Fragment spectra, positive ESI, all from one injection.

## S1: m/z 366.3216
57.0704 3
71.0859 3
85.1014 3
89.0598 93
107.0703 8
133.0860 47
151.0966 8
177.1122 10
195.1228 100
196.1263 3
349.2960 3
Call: Ion C19H44NO5+, likely [M+NH4]+ of C19H40O5; structure open. Class: Organooxygen compounds. (p = 0.99). Observed at 320 s.
Candidates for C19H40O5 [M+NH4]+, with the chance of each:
2-[2-[2-(2-undecoxyethoxy)ethoxy]ethoxy]ethanol, CCCCCCCCCCCOCCOCCOCCOCCO, p=49%
none of these, p=51%
Peak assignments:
107.0703 C4H11O3+
151.0966 C6H15O4+
195.1228 C8H19O5+

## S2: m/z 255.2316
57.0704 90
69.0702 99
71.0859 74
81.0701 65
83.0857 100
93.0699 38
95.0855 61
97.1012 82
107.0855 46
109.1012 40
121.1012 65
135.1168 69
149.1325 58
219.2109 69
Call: Composition C16H31O2+; not identified further. Class: Fatty Acyls. (p = 1.00). Observed at 307 s.
Peak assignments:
57.0704 C4H9+
69.0702 C5H9+
71.0859 C5H11+
81.0701 C6H9+
83.0857 C6H11+
93.0699 C7H9+
95.0855 C7H11+
97.1012 C7H13+
107.0855 C8H11+
109.1012 C8H13+
135.1168 C10H15+
219.2109 C16H27+ loss of 2 H2O

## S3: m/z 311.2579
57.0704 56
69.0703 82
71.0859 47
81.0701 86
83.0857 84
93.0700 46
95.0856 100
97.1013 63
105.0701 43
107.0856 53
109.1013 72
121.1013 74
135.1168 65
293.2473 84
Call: Composition C19H35O3+; not identified further. (p = 1.00). Observed at 325 s.
Peak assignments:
57.0704 C4H9+
69.0703 C5H9+
71.0859 C5H11+
81.0701 C6H9+
83.0857 C6H11+
93.0700 C7H9+
95.0856 C7H11+
97.1013 C7H13+
105.0701 C8H9+
107.0856 C8H11+
109.1013 C8H13+
135.1168 C10H15+
293.2473 C19H33O2+ loss of H2O

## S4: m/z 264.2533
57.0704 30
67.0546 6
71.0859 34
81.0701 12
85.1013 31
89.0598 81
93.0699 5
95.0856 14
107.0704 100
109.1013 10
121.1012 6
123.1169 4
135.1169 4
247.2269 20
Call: Ion C14H34NO3+, likely [M+NH4]+ of C14H30O3; structure open. (p = 0.99). Observed at 314 s.
Candidates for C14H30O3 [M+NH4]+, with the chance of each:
2-(2-decoxyethoxy)ethanol, CCCCCCCCCCOCCOCCO, p=24%
2-[2-(8-methylnonoxy)ethoxy]ethanol, CC(C)CCCCCCCOCCOCCO, p=8%
2-[2-(7-methylnonoxy)ethoxy]ethanol, CCC(C)CCCCCCOCCOCCO, p=4%
none of these, p=64%
Peak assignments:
57.0704 C4H9+
67.0546 C5H7+
71.0859 C5H11+
81.0701 C6H9+
85.1013 C6H13+
93.0699 C7H9+
95.0856 C7H11+
107.0704 C4H11O3+
109.1013 C8H13+
123.1169 C9H15+
135.1169 C10H15+
247.2269 C14H31O3+ loss of NH3

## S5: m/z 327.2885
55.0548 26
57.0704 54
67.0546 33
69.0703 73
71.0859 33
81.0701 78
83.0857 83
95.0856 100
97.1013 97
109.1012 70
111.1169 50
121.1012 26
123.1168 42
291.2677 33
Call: Composition C20H39O3+; not identified further. (p = 0.97). Observed at 337 s.
Peak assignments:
55.0548 C4H7+
57.0704 C4H9+
67.0546 C5H7+
69.0703 C5H9+
71.0859 C5H11+
81.0701 C6H9+
83.0857 C6H11+
95.0856 C7H11+
97.1013 C7H13+
109.1012 C8H13+
111.1169 C8H15+
123.1168 C9H15+
291.2677 C20H35O+ loss of 2 H2O

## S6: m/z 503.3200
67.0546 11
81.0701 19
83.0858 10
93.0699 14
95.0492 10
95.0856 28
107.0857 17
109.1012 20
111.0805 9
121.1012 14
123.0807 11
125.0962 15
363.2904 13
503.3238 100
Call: Formula C26H46O9 ([M+H]+), rings plus double bonds: 4. No structure assigned. Observed at 304 s.
Peak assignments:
67.0546 C5H7+
81.0701 C6H9+
83.0858 C6H11+
93.0699 C7H9+
95.0492 C6H7O+
95.0856 C7H11+
107.0857 C8H11+
109.1012 C8H13+
111.0805 C7H11O+
363.2904 C23H39O3+
503.3238 precursor

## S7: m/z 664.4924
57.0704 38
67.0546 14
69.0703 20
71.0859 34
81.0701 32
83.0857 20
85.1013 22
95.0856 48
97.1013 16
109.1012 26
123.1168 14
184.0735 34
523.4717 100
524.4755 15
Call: Composition C35H71NO8P+; not identified further. (p = 1.00). Observed at 333 s.
Peak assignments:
57.0704 C4H9+
67.0546 C5H7+
69.0703 C5H9+
71.0859 C5H11+
81.0701 C6H9+
83.0857 C6H11+
85.1013 C6H13+
95.0856 C7H11+
97.1013 C7H13+
109.1012 C8H13+
123.1168 C9H15+
184.0735 C5H15NO4P+
523.4717 C33H63O4+

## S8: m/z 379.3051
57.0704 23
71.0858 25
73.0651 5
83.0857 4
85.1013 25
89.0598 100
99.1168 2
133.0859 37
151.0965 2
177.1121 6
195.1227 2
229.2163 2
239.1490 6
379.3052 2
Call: Composition C20H43O6+; not identified further. (p = 1.00). Observed at 312 s.
Peak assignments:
57.0704 C4H9+
71.0858 C5H11+
73.0651 C4H9O+
85.1013 C6H13+
89.0598 C4H9O2+
177.1121 C8H17O4+
239.1490 C10H23O6+
379.3052 precursor

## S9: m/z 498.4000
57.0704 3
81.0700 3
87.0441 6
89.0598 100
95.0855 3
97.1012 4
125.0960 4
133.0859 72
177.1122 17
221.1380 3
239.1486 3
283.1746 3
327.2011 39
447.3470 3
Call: Ion C25H56NO8+, likely [M+NH4]+ of C25H52O8; structure open. (p = 0.95). Observed at 318 s.
Candidates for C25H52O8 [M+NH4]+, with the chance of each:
CCCCCCCCCCCOCCOCCOCCOCCOCCOCCOCCO, p=10%
CCCCCCCCCC(C)OCCOCCOCCOCCOCCOCCOCCO (in silico), p=3%
none of these, p=87%
Peak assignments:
87.0441 C4H7O2+
89.0598 C4H9O2+
177.1122 C8H17O4+
327.2011 C14H31O8+

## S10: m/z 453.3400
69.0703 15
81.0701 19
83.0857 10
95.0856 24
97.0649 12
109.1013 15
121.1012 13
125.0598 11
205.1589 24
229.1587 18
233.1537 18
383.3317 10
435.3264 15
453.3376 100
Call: Composition C30H45O3+; not identified further. (p = 0.92). Observed at 338 s.
Peak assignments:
69.0703 C5H9+
81.0701 C6H9+
83.0857 C6H11+
95.0856 C7H11+
97.0649 C6H9O+
109.1013 C8H13+
125.0598 C7H9O2+
205.1589 C14H21O+
229.1587 C16H21O+
233.1537 C15H21O2+
383.3317 C27H43O+ loss of C3H2O2
435.3264 C30H43O2+ loss of H2O
453.3376 precursor

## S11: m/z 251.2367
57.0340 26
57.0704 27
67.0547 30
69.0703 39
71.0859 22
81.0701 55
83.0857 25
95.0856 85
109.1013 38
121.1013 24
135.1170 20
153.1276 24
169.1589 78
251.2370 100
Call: Composition C17H31O+; not identified further. Class: Organooxygen compounds. (p = 1.00). Observed at 323 s.
Peak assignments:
57.0340 C3H5O+
57.0704 C4H9+
67.0547 C5H7+
69.0703 C5H9+
71.0859 C5H11+
81.0701 C6H9+
83.0857 C6H11+
95.0856 C7H11+
109.1013 C8H13+
135.1170 C10H15+
153.1276 C10H17O+ loss of C7H14
169.1589 C11H21O+ loss of C6H10
251.2370 precursor

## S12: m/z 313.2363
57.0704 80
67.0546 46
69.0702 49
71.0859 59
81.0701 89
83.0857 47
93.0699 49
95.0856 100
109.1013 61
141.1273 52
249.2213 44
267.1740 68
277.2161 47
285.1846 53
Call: Level 3: related to the [M+H-H2O]+ ion of 8-hydroxy-8-(3-octyloxiran-2-yl)octanoic acid, CCCCCCCCC1OC1C(O)CCCCCCC(=O)O, with +O (+15.9949 Da). (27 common, 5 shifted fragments) Ion formula C18H33O4+. The link is tentative. Observed at 310 s.
Peak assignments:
57.0704 C4H9+
67.0546 C5H7+
69.0702 C5H9+
71.0859 C5H11+
81.0701 C6H9+
83.0857 C6H11+
93.0699 C7H9+
95.0856 C7H11+
109.1013 C8H13+
141.1273 C9H17O+
249.2213 C17H29O+ loss of CH2O2 + H2O
277.2161 C18H29O2+ loss of 2 H2O

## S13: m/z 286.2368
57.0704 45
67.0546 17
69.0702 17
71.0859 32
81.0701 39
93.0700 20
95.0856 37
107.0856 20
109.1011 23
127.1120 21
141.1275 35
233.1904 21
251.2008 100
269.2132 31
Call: Composition C16H32NO3+; not identified further. (p = 1.00). Observed at 311 s.
Peak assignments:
57.0704 C4H9+
67.0546 C5H7+
69.0702 C5H9+
71.0859 C5H11+
81.0701 C6H9+
93.0700 C7H9+
95.0856 C7H11+
107.0856 C8H11+
109.1011 C8H13+
127.1120 C8H15O+
141.1275 C9H17O+
233.1904 C16H25O+ loss of 2 H2O + NH3
251.2008 C16H27O2+ loss of H2O + NH3

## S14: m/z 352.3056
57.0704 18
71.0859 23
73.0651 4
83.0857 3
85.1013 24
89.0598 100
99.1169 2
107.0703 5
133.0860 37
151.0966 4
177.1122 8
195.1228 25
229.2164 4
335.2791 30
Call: Ion C18H42NO5+, likely [M+NH4]+ of C18H38O5; structure open. Class: Organooxygen compounds. (p = 0.98). Observed at 313 s.
Candidates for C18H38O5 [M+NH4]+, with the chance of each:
2-[2-[2-(2-decoxyethoxy)ethoxy]ethoxy]ethanol, CCCCCCCCCCOCCOCCOCCOCCO, p=37%
2-[2-[2-[2-(8-methylnonoxy)ethoxy]ethoxy]ethoxy]ethanol, CC(C)CCCCCCCOCCOCCOCCOCCO, p=5%
none of these, p=58%
Peak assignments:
57.0704 C4H9+
71.0859 C5H11+
85.1013 C6H13+
107.0703 C4H11O3+
151.0966 C6H15O4+
195.1228 C8H19O5+
335.2791 C18H39O5+ loss of NH3

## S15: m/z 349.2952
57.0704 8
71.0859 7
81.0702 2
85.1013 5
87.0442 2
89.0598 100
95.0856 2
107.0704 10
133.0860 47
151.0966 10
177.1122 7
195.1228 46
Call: Ion C19H41O5+, likely [M+H]+ of C19H40O5; structure open. Class: Organooxygen compounds. (p = 0.97). Observed at 320 s.
Candidates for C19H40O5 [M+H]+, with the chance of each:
2-[2-[2-(2-undecoxyethoxy)ethoxy]ethoxy]ethanol, CCCCCCCCCCCOCCOCCOCCOCCO, p=30%
2-[2-[2-[2-(3-methyldecoxy)ethoxy]ethoxy]ethoxy]ethanol, CCCCCCCC(C)CCOCCOCCOCCOCCO, p=6%
2-[2-[2-[2-(2-methyldecoxy)ethoxy]ethoxy]ethoxy]ethanol, CCCCCCCCC(C)COCCOCCOCCOCCO, p=5%
2-[2-[2-[2-(9-methyldecoxy)ethoxy]ethoxy]ethoxy]ethanol, CC(C)CCCCCCCCOCCOCCOCCOCCO, p=4%
2-[2-[2-[2-(4-methyldecoxy)ethoxy]ethoxy]ethoxy]ethanol, CCCCCCC(C)CCCOCCOCCOCCOCCO, p=3%
none of these, p=52%
Peak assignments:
57.0704 C4H9+
71.0859 C5H11+
85.1013 C6H13+
107.0704 C4H11O3+
151.0966 C6H15O4+
195.1228 C8H19O5+

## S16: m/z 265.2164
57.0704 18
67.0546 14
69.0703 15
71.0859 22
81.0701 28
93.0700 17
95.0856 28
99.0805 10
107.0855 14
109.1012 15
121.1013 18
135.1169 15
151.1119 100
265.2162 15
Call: Composition C17H29O2+; not identified further. (p = 0.99). Observed at 317 s.
Peak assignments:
57.0704 C4H9+
67.0546 C5H7+
69.0703 C5H9+
71.0859 C5H11+
81.0701 C6H9+
93.0700 C7H9+
95.0856 C7H11+
99.0805 C6H11O+
107.0855 C8H11+
109.1012 C8H13+
135.1169 C10H15+
151.1119 C10H15O+
265.2162 precursor

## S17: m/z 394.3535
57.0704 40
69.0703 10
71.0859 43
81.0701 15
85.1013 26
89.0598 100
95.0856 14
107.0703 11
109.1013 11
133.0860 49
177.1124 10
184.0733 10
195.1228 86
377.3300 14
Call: Ion C21H48NO5+, likely [M+NH4]+ of C21H44O5; structure open. Class: Organooxygen compounds. (p = 0.95). Observed at 333 s.
Candidates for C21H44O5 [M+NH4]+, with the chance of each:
2-[2-[2-(2-tridecoxyethoxy)ethoxy]ethoxy]ethanol, CCCCCCCCCCCCCOCCOCCOCCOCCO, p=30%
2-[2-[2-[2-(11-methyldodecoxy)ethoxy]ethoxy]ethoxy]ethanol, CC(C)CCCCCCCCCCOCCOCCOCCOCCO, p=5%
none of these, p=65%
Peak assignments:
57.0704 C4H9+
69.0703 C5H9+
71.0859 C5H11+
81.0701 C6H9+
85.1013 C6H13+
95.0856 C7H11+
107.0703 C4H11O3+
109.1013 C8H13+
195.1228 C8H19O5+

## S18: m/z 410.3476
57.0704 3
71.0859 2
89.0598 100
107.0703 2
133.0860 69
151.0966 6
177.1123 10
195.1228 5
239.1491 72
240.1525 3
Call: Ion C21H48NO6+, likely [M+NH4]+ of C21H44O6; structure open. (p = 0.99). Observed at 319 s.
Candidates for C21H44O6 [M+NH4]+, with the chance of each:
2-[2-[2-[2-(2-undecoxyethoxy)ethoxy]ethoxy]ethoxy]ethanol, CCCCCCCCCCCOCCOCCOCCOCCOCCO, p=43%
CCCCCCCCCC(C)OCCOCCOCCOCCOCCO, p=19%
CCCCCCCCC(CC)OCCOCCOCCOCCOCCO, p=6%
none of these, p=32%
Peak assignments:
151.0966 C6H15O4+
195.1228 C8H19O5+
239.1491 C10H23O6+

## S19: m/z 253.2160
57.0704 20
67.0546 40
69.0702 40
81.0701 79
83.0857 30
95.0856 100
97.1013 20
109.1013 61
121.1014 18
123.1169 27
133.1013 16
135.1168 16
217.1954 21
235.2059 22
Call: Composition C16H29O2+; not identified further. (p = 1.00). Observed at 322 s.
Peak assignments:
57.0704 C4H9+
67.0546 C5H7+
69.0702 C5H9+
81.0701 C6H9+
83.0857 C6H11+
95.0856 C7H11+
97.1013 C7H13+
109.1013 C8H13+
123.1169 C9H15+
135.1168 C10H15+
217.1954 C16H25+ loss of 2 H2O
235.2059 C16H27O+ loss of H2O

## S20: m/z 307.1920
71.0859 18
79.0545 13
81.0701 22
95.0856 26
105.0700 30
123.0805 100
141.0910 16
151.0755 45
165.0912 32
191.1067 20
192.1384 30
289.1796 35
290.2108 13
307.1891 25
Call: Composition C18H27O4+; not identified further. (p = 1.00). Observed at 305 s.
Peak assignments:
71.0859 C5H11+
79.0545 C6H7+
81.0701 C6H9+
95.0856 C7H11+
105.0700 C8H9+
141.0910 C8H13O2+
151.0755 C9H11O2+
165.0912 C10H13O2+
191.1067 C12H15O2+
289.1796 C18H25O3+ loss of H2O
307.1891 precursor

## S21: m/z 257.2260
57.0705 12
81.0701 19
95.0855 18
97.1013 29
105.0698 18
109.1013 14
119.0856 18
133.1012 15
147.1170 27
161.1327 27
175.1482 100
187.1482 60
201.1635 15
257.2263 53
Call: Composition C19H29+; not identified further. (p = 1.00). Observed at 336 s.
Peak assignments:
57.0705 C4H9+
81.0701 C6H9+
95.0855 C7H11+
97.1013 C7H13+
105.0698 C8H9+
109.1013 C8H13+
119.0856 C9H11+
147.1170 C11H15+
161.1327 C12H17+ loss of C7H12
175.1482 C13H19+ loss of C6H10
187.1482 C14H19+ loss of C5H10
201.1635 C15H21+ loss of C4H8
257.2263 precursor

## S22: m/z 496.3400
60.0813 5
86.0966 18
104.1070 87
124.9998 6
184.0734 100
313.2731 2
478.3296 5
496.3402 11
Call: LPC 16:0, C24H50NO7P, [M+H]+; lysophosphatidylcholine by its class-specific fragments. Branching and the place of the chain on the backbone are not determined. Observed at 307 s.
Peak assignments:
60.0813 C3H10N+
86.0966 C5H12N+
104.1070 C5H14NO+
124.9998 C2H6O4P+
184.0734 C5H15NO4P+
478.3296 C24H49NO6P+ loss of H2O
496.3402 precursor

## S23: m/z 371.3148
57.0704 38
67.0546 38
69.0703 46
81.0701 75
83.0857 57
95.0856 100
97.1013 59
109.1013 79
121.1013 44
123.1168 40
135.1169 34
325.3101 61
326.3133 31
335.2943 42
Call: Ion C22H43O4+, likely [M+H]+ of C22H42O4; structure open. (p = 0.92). Observed at 330 s.
Peak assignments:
57.0704 C4H9+
67.0546 C5H7+
69.0703 C5H9+
81.0701 C6H9+
83.0857 C6H11+
95.0856 C7H11+
97.1013 C7H13+
109.1013 C8H13+
123.1168 C9H15+
135.1169 C10H15+
325.3101 C21H41O2+ loss of CH2O2
335.2943 C22H39O2+ loss of 2 H2O

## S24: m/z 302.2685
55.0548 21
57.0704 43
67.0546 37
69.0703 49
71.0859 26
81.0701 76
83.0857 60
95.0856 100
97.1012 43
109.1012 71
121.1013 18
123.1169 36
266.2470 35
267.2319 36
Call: Composition C17H36NO3+; not identified further. (p = 0.98). Observed at 321 s.
Peak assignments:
55.0548 C4H7+
57.0704 C4H9+
67.0546 C5H7+
69.0703 C5H9+
71.0859 C5H11+
81.0701 C6H9+
83.0857 C6H11+
95.0856 C7H11+
97.1012 C7H13+
109.1012 C8H13+
123.1169 C9H15+
266.2470 C17H32NO+ loss of 2 H2O
267.2319 C17H31O2+ loss of H2O + NH3

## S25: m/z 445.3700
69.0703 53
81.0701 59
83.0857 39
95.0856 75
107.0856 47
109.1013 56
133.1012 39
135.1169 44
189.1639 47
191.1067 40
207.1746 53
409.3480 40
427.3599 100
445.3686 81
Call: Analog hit: Ergosterol peroxide | CC(C)C(C)C=CC(C)C1CCC2C1(C)CCC1C23C=CC2(CC(O)CCC12C)OO3 | [M+H]+ | delta +16.0313 | +CH4. 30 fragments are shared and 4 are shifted. Ion C29H49O3+, neutral C29H48O3. The link is tentative. Observed at 326 s.
Peak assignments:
69.0703 C5H9+
81.0701 C6H9+
83.0857 C6H11+
95.0856 C7H11+
107.0856 C8H11+
109.1013 C8H13+
135.1169 C10H15+
189.1639 C14H21+
191.1067 C12H15O2+
409.3480 C29H45O+ loss of 2 H2O
427.3599 C29H47O2+ loss of H2O
445.3686 precursor

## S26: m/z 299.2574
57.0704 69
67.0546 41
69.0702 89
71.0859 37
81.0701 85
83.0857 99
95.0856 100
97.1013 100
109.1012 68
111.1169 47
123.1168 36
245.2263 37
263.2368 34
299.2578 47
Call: Composition C18H35O3+; not identified further. (p = 1.00). Observed at 326 s.
Peak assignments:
57.0704 C4H9+
67.0546 C5H7+
69.0702 C5H9+
71.0859 C5H11+
81.0701 C6H9+
83.0857 C6H11+
95.0856 C7H11+
97.1013 C7H13+
109.1012 C8H13+
111.1169 C8H15+
123.1168 C9H15+
245.2263 C18H29+ loss of 3 H2O
263.2368 C18H31O+ loss of 2 H2O
299.2578 precursor

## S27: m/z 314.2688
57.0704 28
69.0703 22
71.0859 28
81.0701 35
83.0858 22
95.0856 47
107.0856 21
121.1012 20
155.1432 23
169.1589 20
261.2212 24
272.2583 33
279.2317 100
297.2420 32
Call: Composition C18H36NO3+; not identified further. (p = 1.00). Observed at 327 s.
Peak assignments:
57.0704 C4H9+
69.0703 C5H9+
71.0859 C5H11+
81.0701 C6H9+
83.0858 C6H11+
95.0856 C7H11+
107.0856 C8H11+
155.1432 C10H19O+
169.1589 C11H21O+
261.2212 C18H29O+ loss of 2 H2O + NH3
272.2583 C16H34NO2+ loss of C2H2O
279.2317 C18H31O2+ loss of H2O + NH3
297.2420 C18H33O3+ loss of NH3

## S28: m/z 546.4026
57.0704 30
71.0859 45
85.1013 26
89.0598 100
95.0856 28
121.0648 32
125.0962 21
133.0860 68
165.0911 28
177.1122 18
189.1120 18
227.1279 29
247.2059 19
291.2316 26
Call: Ion C29H56NO8+, likely [M+NH4]+ of C29H52O8; structure open. Class: Phenol ethers. (p = 0.91). Observed at 323 s.
Candidates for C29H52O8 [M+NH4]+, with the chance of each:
CCCCCCCCCc1ccc(OCCOCCOCCOCCOCCOCCOCCO)cc1, p=55%
CCCCCCC(C)(C)c1ccc(OCCOCCOCCOCCOCCOCCOCCO)cc1, p=9%
CCC(C)CCC(CC)c1ccc(OCCOCCOCCOCCOCCOCCOCCO)cc1, p=4%
none of these, p=32%
Peak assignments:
57.0704 C4H9+
71.0859 C5H11+
85.1013 C6H13+
95.0856 C7H11+
121.0648 C8H9O+
165.0911 C10H13O2+
189.1120 C9H17O4+
227.1279 C12H19O4+
247.2059 C17H27O+
291.2316 C19H31O2+

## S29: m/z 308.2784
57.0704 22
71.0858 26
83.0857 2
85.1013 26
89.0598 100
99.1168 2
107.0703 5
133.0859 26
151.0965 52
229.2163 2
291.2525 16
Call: Ion C16H38NO4+, likely [M+NH4]+ of C16H34O4; structure open. (p = 0.98). Observed at 312 s.
Candidates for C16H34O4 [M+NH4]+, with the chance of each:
2-[2-(2-decoxyethoxy)ethoxy]ethanol, CCCCCCCCCCOCCOCCOCCO, p=49%
2-[2-[2-(8-methylnonoxy)ethoxy]ethoxy]ethanol, CC(C)CCCCCCCOCCOCCOCCO, p=14%
2-[2-[2-(3-methylnonoxy)ethoxy]ethoxy]ethanol, CCCCCCC(C)CCOCCOCCOCCO, p=6%
2-[2-[2-(7-methylnonoxy)ethoxy]ethoxy]ethanol, CCC(C)CCCCCCOCCOCCOCCO, p=4%
none of these, p=27%
Peak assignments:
57.0704 C4H9+
71.0858 C5H11+
85.1013 C6H13+
107.0703 C4H11O3+
151.0965 C6H15O4+
291.2525 C16H35O4+ loss of NH3

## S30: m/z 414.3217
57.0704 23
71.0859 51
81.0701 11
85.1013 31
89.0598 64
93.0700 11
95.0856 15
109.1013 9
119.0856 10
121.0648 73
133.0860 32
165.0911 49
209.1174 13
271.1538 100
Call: Composition C23H44NO5+; not identified further. (p = 1.00). Observed at 325 s.
Peak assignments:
57.0704 C4H9+
71.0859 C5H11+
81.0701 C6H9+
85.1013 C6H13+
93.0700 C7H9+
95.0856 C7H11+
109.1013 C8H13+
119.0856 C9H11+
121.0648 C8H9O+
165.0911 C10H13O2+
209.1174 C12H17O3+
271.1538 C14H23O5+

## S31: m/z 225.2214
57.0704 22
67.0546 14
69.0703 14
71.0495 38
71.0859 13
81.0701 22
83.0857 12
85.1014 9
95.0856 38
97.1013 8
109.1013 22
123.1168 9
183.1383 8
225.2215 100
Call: Composition C15H29O+; not identified further. (p = 1.00). Observed at 324 s.
Candidates, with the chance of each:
pentadec-2-en-4-one, CC=CC(=O)CCCCCCCCCCC as [M+H]+, p=8%
2-hydroxypentadecan-4-one, CCCCCCCCCCCC(=O)CC(C)O as [M+H-H2O]+, p=4%
1-hydroxypentadecan-4-one, CCCCCCCCCCCC(=O)CCCO as [M+H-H2O]+, p=3%
pentadec-3-en-2-one, CCCCCCCCCCCC=CC(C)=O as [M+H]+, p=3%
none of these, p=82%
Peak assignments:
57.0704 C4H9+
67.0546 C5H7+
69.0703 C5H9+
71.0495 C4H7O+
71.0859 C5H11+
81.0701 C6H9+
83.0857 C6H11+
85.1014 C6H13+
95.0856 C7H11+
97.1013 C7H13+
109.1013 C8H13+
123.1168 C9H15+
225.2215 precursor

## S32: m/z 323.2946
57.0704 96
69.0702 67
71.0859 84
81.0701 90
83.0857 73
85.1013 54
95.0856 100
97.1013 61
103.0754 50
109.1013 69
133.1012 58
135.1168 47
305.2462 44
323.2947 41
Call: Composition C21H39O2+; not identified further. (p = 1.00). Observed at 330 s.
Peak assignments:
57.0704 C4H9+
69.0702 C5H9+
71.0859 C5H11+
81.0701 C6H9+
83.0857 C6H11+
85.1013 C6H13+
95.0856 C7H11+
97.1013 C7H13+
103.0754 C5H11O2+
109.1013 C8H13+
135.1168 C10H15+
323.2947 precursor

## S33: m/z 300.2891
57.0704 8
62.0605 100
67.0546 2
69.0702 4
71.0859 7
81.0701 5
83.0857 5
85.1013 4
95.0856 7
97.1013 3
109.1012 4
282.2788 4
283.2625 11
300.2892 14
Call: C18H37NO2, seen as [M+H]+. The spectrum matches Palmitoylethanolamide, C(CCCCCCCCCCC)CCCC(=O)NCCO (MSI level 2). Chain isomers are possible. Observed at 332 s.
Peak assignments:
57.0704 C4H9+
62.0605 C2H8NO+
67.0546 C5H7+
69.0702 C5H9+
71.0859 C5H11+
81.0701 C6H9+
83.0857 C6H11+
85.1013 C6H13+
95.0856 C7H11+
97.1013 C7H13+
109.1012 C8H13+
282.2788 C18H36NO+ loss of H2O
283.2625 C18H35O2+ loss of NH3
300.2892 precursor

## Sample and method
Organism: Homo sapiens
Acquired on: Q Exactive
Preparation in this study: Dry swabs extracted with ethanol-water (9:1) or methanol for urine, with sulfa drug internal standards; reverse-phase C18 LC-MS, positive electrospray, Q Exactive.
Sample metadata: extract: ethanol-water (9:1); method: C18 positive ESI, Q Exactive; material: nasal cavity; clinical group: healthy
Title: Amerindians UrbanizationGradient
Tags: feces, urine, skin, urban
